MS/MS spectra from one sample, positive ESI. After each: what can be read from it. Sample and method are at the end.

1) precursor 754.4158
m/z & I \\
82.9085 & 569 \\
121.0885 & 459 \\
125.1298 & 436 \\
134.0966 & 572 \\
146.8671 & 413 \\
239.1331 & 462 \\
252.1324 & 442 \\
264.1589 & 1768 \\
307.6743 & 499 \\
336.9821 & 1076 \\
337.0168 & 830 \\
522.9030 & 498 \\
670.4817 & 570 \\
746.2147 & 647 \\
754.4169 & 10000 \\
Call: Unknown. Retention 426 s.

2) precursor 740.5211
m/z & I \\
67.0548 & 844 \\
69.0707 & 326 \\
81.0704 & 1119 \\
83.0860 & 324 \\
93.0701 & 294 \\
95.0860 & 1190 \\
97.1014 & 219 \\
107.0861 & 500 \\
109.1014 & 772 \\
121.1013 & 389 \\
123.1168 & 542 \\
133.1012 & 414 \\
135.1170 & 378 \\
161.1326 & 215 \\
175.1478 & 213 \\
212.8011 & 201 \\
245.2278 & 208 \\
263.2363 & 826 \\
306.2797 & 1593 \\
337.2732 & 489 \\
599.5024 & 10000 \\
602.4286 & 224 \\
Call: Lipid: PE 36:4 (C41H74NO8P, [M+H]+). Only the total of carbons and double bonds is known. Retention 430 s.
Fragment ions: 67.0548 C5H7+ | 81.0704 C6H9+ | 95.0860 C7H11+ | 107.0861 C8H11+ | 109.1014 C8H13+ | 123.1168 C9H15+ | 133.1012 C10H13+ | 263.2363 C18H31O+ | 306.2797 C20H36NO+ | 337.2732 C21H37O3+ | 599.5024 C39H67O4+

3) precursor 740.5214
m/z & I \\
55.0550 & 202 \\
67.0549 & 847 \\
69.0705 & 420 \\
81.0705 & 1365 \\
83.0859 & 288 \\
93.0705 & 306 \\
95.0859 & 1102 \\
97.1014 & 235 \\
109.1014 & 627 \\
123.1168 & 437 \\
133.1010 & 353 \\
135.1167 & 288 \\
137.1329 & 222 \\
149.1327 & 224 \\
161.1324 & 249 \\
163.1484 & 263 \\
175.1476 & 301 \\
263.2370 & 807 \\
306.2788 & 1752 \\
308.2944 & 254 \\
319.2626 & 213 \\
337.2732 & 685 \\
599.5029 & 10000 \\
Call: PE 36:4, C41H74NO8P, [M+H]+; phosphatidylethanolamine by its class-specific fragments. Retention 433 s.
Fragment ions: 67.0549 C5H7+ | 69.0705 C5H9+ | 81.0705 C6H9+ | 95.0859 C7H11+ | 109.1014 C8H13+ | 123.1168 C9H15+ | 263.2370 C18H31O+ | 306.2788 C20H36NO+ | 337.2732 C21H37O3+ | 599.5029 C39H67O4+

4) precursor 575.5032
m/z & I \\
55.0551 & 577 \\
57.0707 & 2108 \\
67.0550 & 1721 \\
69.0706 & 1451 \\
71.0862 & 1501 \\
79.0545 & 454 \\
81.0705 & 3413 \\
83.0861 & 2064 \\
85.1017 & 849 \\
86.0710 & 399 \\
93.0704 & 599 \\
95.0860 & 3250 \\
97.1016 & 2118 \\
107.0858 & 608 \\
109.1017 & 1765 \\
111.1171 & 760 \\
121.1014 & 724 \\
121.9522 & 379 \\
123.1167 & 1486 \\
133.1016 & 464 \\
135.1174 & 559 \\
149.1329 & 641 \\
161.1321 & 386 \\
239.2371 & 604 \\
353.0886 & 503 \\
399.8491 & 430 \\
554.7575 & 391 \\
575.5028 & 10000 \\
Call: C37H67O4+; most likely C37H68O5 as [M+H-H2O]+. No structure assigned. Class: Glycerolipids. Confidence 0.93. Retention 427 s.
Fragment ions: 55.0551 C4H7+ | 57.0707 C4H9+ | 67.0550 C5H7+ | 69.0706 C5H9+ | 71.0862 C5H11+ | 79.0545 C6H7+ | 81.0705 C6H9+ | 83.0861 C6H11+ | 85.1017 C6H13+ | 93.0704 C7H9+ | 95.0860 C7H11+ | 97.1016 C7H13+ | 107.0858 C8H11+ | 109.1017 C8H13+ | 111.1171 C8H15+ | 121.1014 C9H13+ | 123.1167 C9H15+ | 133.1016 C10H13+ | 135.1174 C10H15+ | 161.1321 C12H17+ | 239.2371 C16H31O+ | 575.5028 C37H67O4+ precursor

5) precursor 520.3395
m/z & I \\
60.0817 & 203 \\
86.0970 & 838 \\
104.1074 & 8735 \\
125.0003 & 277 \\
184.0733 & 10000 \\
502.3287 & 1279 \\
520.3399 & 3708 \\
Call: Lipid: LPC 18:2 (C26H50NO7P, [M+H]+). Retention 432 s.
Fragment ions: 86.0970 C5H12N+ | 104.1074 C5H14NO+ | 184.0733 C5H15NO4P+ | 502.3287 C26H49NO6P+ loss of H2O | 520.3399 C26H51NO7P+ precursor

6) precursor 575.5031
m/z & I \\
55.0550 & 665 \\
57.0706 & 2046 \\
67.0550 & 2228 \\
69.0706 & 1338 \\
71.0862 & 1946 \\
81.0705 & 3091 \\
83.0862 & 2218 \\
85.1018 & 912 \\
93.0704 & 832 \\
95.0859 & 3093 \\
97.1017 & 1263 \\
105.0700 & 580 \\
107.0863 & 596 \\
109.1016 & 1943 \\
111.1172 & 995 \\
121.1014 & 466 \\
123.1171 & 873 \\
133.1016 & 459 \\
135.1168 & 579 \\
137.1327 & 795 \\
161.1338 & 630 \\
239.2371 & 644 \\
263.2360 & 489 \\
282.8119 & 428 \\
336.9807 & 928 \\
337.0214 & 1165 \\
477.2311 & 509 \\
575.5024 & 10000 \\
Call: C37H67O4+; most likely C37H68O5 as [M+H-H2O]+. No structure assigned. Class: Glycerolipids. Confidence 0.92. Retention 427 s.
Fragment ions: 55.0550 C4H7+ | 57.0706 C4H9+ | 67.0550 C5H7+ | 69.0706 C5H9+ | 71.0862 C5H11+ | 81.0705 C6H9+ | 83.0862 C6H11+ | 85.1018 C6H13+ | 93.0704 C7H9+ | 95.0859 C7H11+ | 97.1017 C7H13+ | 105.0700 C8H9+ | 107.0863 C8H11+ | 109.1016 C8H13+ | 111.1172 C8H15+ | 121.1014 C9H13+ | 123.1171 C9H15+ | 133.1016 C10H13+ | 135.1168 C10H15+ | 137.1327 C10H17+ | 239.2371 C16H31O+ | 263.2360 C18H31O+ | 575.5024 C37H67O4+ precursor

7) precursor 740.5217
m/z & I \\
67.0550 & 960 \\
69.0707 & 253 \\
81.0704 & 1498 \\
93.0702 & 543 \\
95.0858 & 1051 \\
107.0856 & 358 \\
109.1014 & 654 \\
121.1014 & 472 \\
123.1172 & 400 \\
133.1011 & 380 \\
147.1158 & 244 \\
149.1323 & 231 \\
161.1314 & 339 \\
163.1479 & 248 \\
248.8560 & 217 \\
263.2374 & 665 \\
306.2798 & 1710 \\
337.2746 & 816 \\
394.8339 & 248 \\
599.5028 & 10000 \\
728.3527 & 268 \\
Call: Fragments are those of a phosphatidylethanolamine. Mass fits PE 36:4, C41H74NO8P, as [M+H]+. Retention 429 s.
Fragment ions: 67.0550 C5H7+ | 81.0704 C6H9+ | 93.0702 C7H9+ | 95.0858 C7H11+ | 109.1014 C8H13+ | 121.1014 C9H13+ | 123.1172 C9H15+ | 263.2374 C18H31O+ | 306.2798 C20H36NO+ | 337.2746 C21H37O3+ | 599.5028 C39H67O4+

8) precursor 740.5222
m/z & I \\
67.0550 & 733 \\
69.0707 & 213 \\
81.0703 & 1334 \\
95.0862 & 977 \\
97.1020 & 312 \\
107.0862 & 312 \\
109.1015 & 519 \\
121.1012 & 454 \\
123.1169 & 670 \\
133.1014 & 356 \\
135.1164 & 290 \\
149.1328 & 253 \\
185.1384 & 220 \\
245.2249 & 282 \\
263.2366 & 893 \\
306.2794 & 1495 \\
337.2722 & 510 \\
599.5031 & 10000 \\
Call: phosphatidylethanolamine; PE 36:4; C41H74NO8P; [M+H]+. Only the total of carbons and double bonds is known. Retention 427 s.
Fragment ions: 67.0550 C5H7+ | 81.0703 C6H9+ | 95.0862 C7H11+ | 109.1015 C8H13+ | 121.1012 C9H13+ | 123.1169 C9H15+ | 263.2366 C18H31O+ | 306.2794 C20H36NO+ | 599.5031 C39H67O4+

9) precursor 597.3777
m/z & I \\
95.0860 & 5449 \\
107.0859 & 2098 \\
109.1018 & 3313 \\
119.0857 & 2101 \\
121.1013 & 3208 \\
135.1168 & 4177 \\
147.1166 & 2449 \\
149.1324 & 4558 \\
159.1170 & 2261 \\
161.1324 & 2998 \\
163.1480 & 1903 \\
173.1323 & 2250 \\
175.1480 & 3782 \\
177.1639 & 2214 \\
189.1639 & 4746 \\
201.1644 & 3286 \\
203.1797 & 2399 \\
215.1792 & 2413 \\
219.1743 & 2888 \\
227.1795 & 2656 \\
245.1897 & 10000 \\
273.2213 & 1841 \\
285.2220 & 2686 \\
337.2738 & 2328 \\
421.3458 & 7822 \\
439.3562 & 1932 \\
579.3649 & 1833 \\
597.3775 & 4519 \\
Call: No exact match. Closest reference: a known compound, CC(=O)OCC1(C)C(OC(C)=O)CCC2(C)CC3CCC4C(=CC(=O)C5C(C)(C)C(OC(C)=O)CCC45C)CC3(C)CC21 ([M+H]+ 599.3942), shifted by -2.0157 (-H2). (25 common, 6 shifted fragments) Formula C36H52O7, [M+H]+. Treat the relationship as a lead only. Retention 425 s.
Fragment ions: 95.0860 C7H11+ | 107.0859 C8H11+ | 109.1018 C8H13+ | 119.0857 C9H11+ | 121.1013 C9H13+ | 135.1168 C10H15+ | 147.1166 C11H15+ | 159.1170 C12H15+ | 161.1324 C12H17+ | 163.1480 C12H19+ | 173.1323 C13H17+ | 175.1480 C13H19+ | 177.1639 C13H21+ | 189.1639 C14H21+ | 201.1644 C15H21+ | 203.1797 C15H23+ | 215.1792 C16H23+ | 219.1743 C15H23O+ | 227.1795 C17H23+ | 245.1897 C17H25O+ | 421.3458 C30H45O+ | 597.3775 C36H53O7+ precursor

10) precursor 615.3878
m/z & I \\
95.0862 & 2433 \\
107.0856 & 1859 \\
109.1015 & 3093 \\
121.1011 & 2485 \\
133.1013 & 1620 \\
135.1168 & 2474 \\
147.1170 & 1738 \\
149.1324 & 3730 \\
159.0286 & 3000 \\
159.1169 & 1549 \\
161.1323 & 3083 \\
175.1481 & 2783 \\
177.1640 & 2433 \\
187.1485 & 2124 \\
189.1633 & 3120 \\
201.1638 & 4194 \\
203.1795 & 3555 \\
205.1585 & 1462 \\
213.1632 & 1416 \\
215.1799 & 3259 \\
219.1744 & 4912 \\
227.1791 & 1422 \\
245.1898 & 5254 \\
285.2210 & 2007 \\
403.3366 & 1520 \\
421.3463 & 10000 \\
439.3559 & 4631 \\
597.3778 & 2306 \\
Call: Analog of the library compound (CC(=O)OCC1(C)C(OC(C)=O)CCC2(C)CC3CCC4=C(CC(=O)C5C4(C)CCC(OC(C)=O)C5(C)C)CC3(C)CC21); mass difference +15.9949, +O. (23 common, 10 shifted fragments) Ion C36H55O8+, neutral C36H54O8. The link is tentative. Retention 424 s.
Fragment ions: 95.0862 C7H11+ | 107.0856 C8H11+ | 109.1015 C8H13+ | 121.1011 C9H13+ | 133.1013 C10H13+ | 135.1168 C10H15+ | 147.1170 C11H15+ | 159.1169 C12H15+ | 161.1323 C12H17+ | 175.1481 C13H19+ | 177.1640 C13H21+ | 187.1485 C14H19+ | 189.1633 C14H21+ | 201.1638 C15H21+ | 203.1795 C15H23+ | 205.1585 C14H21O+ | 213.1632 C16H21+ | 215.1799 C16H23+ | 219.1744 C15H23O+ | 227.1791 C17H23+ | 245.1898 C17H25O+ | 421.3463 C30H45O+ | 439.3559 C30H47O2+ | 597.3778 C36H53O7+ loss of H2O

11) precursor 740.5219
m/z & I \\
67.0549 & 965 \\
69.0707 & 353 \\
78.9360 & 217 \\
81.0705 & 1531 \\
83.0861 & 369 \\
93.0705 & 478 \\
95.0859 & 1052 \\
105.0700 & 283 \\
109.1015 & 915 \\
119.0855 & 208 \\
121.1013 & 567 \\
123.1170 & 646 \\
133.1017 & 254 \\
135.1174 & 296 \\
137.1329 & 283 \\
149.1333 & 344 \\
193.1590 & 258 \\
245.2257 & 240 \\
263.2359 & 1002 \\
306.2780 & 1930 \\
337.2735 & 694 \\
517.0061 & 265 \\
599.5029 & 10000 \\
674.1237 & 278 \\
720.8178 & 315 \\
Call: Fragments are those of a phosphatidylethanolamine. Mass fits PE 36:4, C41H74NO8P, as [M+H]+. Retention 427 s.
Fragment ions: 67.0549 C5H7+ | 81.0705 C6H9+ | 93.0705 C7H9+ | 95.0859 C7H11+ | 109.1015 C8H13+ | 121.1013 C9H13+ | 123.1170 C9H15+ | 263.2359 C18H31O+ | 306.2780 C20H36NO+ | 337.2735 C21H37O3+ | 599.5029 C39H67O4+

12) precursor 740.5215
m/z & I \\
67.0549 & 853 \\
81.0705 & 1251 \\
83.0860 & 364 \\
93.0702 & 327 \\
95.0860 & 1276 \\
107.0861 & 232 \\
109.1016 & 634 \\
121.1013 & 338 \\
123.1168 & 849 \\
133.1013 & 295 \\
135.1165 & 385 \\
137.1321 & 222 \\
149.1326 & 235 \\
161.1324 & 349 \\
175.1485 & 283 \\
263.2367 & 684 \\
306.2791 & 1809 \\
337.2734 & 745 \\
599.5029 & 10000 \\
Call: PE 36:4, C41H74NO8P, [M+H]+; phosphatidylethanolamine by its class-specific fragments. Retention 434 s.
Fragment ions: 67.0549 C5H7+ | 81.0705 C6H9+ | 95.0860 C7H11+ | 109.1016 C8H13+ | 123.1168 C9H15+ | 263.2367 C18H31O+ | 306.2791 C20H36NO+ | 337.2734 C21H37O3+ | 599.5029 C39H67O4+

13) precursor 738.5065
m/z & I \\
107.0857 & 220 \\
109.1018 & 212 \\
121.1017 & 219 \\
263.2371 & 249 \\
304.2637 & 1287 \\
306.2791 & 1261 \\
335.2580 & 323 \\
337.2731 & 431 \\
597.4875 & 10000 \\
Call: Fragments are those of a phosphatidylethanolamine. Mass fits PE 36:5, C41H72NO8P, as [M+H]+. Retention 434 s.
Fragment ions: 304.2637 C20H34NO+ | 306.2791 C20H36NO+ | 337.2731 C21H37O3+ | 597.4875 C39H65O4+

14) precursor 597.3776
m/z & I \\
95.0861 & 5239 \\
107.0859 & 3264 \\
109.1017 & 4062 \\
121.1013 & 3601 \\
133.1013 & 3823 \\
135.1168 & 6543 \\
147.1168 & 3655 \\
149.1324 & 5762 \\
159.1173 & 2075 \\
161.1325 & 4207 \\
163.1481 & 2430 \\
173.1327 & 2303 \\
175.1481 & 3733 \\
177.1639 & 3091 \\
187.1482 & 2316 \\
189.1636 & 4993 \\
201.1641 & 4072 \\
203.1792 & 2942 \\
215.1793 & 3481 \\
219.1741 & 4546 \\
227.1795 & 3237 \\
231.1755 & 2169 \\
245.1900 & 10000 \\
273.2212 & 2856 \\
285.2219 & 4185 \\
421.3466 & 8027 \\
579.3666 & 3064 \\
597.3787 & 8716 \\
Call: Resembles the [M+H]+ spectrum of a known compound (CC(=O)OCC1(C)C(OC(C)=O)CCC2(C)CC3CCC4C(=CC(=O)C5C(C)(C)C(OC(C)=O)CCC45C)CC3(C)CC21, m/z 599.3942); the precursor differs by -H2. (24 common, 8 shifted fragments) That gives C36H52O7 ([M+H]+). Treat the relationship as a lead only. May be an in-source fragment of scan 10. Retention 423 s.
Fragment ions: 95.0861 C7H11+ | 107.0859 C8H11+ | 109.1017 C8H13+ | 121.1013 C9H13+ | 133.1013 C10H13+ | 135.1168 C10H15+ | 147.1168 C11H15+ | 159.1173 C12H15+ | 161.1325 C12H17+ | 163.1481 C12H19+ | 173.1327 C13H17+ | 175.1481 C13H19+ | 177.1639 C13H21+ | 187.1482 C14H19+ | 189.1636 C14H21+ | 201.1641 C15H21+ | 203.1792 C15H23+ | 215.1793 C16H23+ | 219.1741 C15H23O+ | 227.1795 C17H23+ | 245.1900 C17H25O+ | 421.3466 C30H45O+ | 579.3666 C36H51O6+ loss of H2O | 597.3787 C36H53O7+ precursor

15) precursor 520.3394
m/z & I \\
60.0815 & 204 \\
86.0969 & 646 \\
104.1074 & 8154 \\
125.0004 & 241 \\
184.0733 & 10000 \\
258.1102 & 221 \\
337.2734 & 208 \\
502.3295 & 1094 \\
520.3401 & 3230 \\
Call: lysophosphatidylcholine; LPC 18:2; C26H50NO7P; [M+H]+. The chain is known only by its carbons and double bonds. Retention 431 s.
Fragment ions: 86.0969 C5H12N+ | 104.1074 C5H14NO+ | 184.0733 C5H15NO4P+ | 502.3295 C26H49NO6P+ loss of H2O | 520.3401 C26H51NO7P+ precursor

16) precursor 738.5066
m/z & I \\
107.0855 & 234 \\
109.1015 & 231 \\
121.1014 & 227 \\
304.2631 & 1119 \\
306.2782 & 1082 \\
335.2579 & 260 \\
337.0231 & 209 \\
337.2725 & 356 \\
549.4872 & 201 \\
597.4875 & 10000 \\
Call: Fragments are those of a phosphatidylethanolamine. Mass fits PE 36:5, C41H72NO8P, as [M+H]+. Only the total of carbons and double bonds is known. Retention 433 s.
Fragment ions: 304.2631 C20H34NO+ | 306.2782 C20H36NO+ | 597.4875 C39H65O4+

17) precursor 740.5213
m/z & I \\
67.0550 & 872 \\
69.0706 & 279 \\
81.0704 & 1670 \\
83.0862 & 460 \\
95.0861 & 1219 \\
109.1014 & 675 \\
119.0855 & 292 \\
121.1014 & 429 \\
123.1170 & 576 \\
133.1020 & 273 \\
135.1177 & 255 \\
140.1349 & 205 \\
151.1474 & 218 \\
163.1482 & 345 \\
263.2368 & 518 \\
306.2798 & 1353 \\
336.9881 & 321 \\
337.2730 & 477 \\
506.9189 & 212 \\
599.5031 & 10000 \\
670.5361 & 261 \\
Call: PE 36:4, C41H74NO8P, [M+H]+; phosphatidylethanolamine by its class-specific fragments. Retention 426 s.
Fragment ions: 67.0550 C5H7+ | 81.0704 C6H9+ | 83.0862 C6H11+ | 95.0861 C7H11+ | 109.1014 C8H13+ | 121.1014 C9H13+ | 123.1170 C9H15+ | 263.2368 C18H31O+ | 306.2798 C20H36NO+ | 337.2730 C21H37O3+ | 599.5031 C39H67O4+

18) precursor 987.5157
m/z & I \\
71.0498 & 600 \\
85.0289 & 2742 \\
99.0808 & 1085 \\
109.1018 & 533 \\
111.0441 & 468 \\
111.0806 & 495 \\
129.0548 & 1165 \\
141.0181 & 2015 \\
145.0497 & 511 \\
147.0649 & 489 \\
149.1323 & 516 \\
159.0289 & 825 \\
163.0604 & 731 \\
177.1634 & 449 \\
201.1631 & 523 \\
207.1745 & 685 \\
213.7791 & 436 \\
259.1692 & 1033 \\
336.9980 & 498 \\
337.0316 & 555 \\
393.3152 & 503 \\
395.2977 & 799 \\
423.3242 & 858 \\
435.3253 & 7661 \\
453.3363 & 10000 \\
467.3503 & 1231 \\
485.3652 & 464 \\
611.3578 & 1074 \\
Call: C49H79O20+; most likely C49H78O20 as [M+H]+. No structure assigned. Confidence 0.98. Retention 429 s.
Fragment ions: 71.0498 C4H7O+ | 85.0289 C4H5O2+ | 99.0808 C6H11O+ | 109.1018 C8H13+ | 111.0441 C6H7O2+ | 111.0806 C7H11O+ | 129.0548 C6H9O3+ | 141.0181 C6H5O4+ | 145.0497 C6H9O4+ | 147.0649 C6H11O4+ | 159.0289 C6H7O5+ | 163.0604 C6H11O5+ | 177.1634 C13H21+ | 201.1631 C15H21+ | 207.1745 C14H23O+ | 259.1692 C17H23O2+ | 393.3152 C28H41O+ | 423.3242 C29H43O2+ | 435.3253 C30H43O2+ | 453.3363 C30H45O3+ | 467.3503 C31H47O3+ | 485.3652 C31H49O4+ | 611.3578 C36H51O8+

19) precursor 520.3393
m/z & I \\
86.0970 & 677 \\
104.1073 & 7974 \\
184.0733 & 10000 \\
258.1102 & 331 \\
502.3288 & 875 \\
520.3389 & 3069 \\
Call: [M+H]+ of LPC 18:2, C26H50NO7P (rule-based lipid annotation). Retention 430 s.
Fragment ions: 86.0970 C5H12N+ | 104.1073 C5H14NO+ | 184.0733 C5H15NO4P+ | 502.3288 C26H49NO6P+ loss of H2O | 520.3389 C26H51NO7P+ precursor

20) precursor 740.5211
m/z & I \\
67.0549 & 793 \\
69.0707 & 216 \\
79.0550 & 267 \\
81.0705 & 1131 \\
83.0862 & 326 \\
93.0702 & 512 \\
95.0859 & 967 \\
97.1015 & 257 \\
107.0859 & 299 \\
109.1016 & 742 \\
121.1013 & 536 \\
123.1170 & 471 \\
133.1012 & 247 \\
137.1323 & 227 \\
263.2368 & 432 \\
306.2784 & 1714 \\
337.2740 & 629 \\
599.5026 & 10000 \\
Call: [M+H]+ of PE 36:4, C41H74NO8P (rule-based lipid annotation). Retention 431 s.
Fragment ions: 67.0549 C5H7+ | 81.0705 C6H9+ | 93.0702 C7H9+ | 95.0859 C7H11+ | 109.1016 C8H13+ | 121.1013 C9H13+ | 123.1170 C9H15+ | 263.2368 C18H31O+ | 306.2784 C20H36NO+ | 337.2740 C21H37O3+ | 599.5026 C39H67O4+

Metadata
Organism: Crotalaria sagittalis
Acquired on: Orbitrap Fusion
This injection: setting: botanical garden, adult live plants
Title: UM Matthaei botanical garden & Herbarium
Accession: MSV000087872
